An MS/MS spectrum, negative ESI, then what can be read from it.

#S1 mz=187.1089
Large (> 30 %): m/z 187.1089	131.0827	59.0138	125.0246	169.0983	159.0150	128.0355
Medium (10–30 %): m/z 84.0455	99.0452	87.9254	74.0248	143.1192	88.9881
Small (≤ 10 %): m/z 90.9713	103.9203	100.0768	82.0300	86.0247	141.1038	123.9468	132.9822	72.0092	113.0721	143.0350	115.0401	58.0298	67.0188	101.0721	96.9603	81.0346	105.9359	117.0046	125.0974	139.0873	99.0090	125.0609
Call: Composition C8H15N2O3-; not identified further. Likely class: Carboxylic acids and derivatives. Collision energy 27.5.
Peaks:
  58.0298 = C2H4NO-
  59.0138 = C2H3O2-
  67.0188 = C4H3O-
  72.0092 = C2H2NO2-
  74.0248 = C2H4NO2-
  81.0346 = C5H5O-
  82.0300 = C4H4NO-
  84.0455 = C4H6NO-
  86.0247 = C3H4NO2-
  99.0090 = C4H3O3- (loss of C4H12N2)
  99.0452 = C5H7O2- (loss of C3H8N2O)
  100.0768 = C5H10NO- (loss of C3H5NO2)
  101.0721 = C4H9N2O- (loss of C4H6O2)
  113.0721 = C5H9N2O- (loss of C3H6O2)
  115.0401 = C5H7O3- (loss of C3H8N2)
  125.0609 = C7H9O2- (loss of CH6N2O)
  128.0355 = C5H6NO3- (loss of C3H9N)
  131.0827 = C5H11N2O2- (loss of C3H4O)
  139.0873 = C7H11N2O- (loss of CH4O2)
  141.1038 = C7H13N2O- (loss of CH2O2)
  143.1192 = C7H15N2O- (loss of CO2)
  169.0983 = C8H13N2O2- (loss of H2O)
  187.1089 = precursor

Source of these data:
Organism listed for the study: Callistemon rigidus
Acquired on: Q Exactive
Title: Reference metabolome of Callistemon rigidus, several tissues, redundant spectra removed
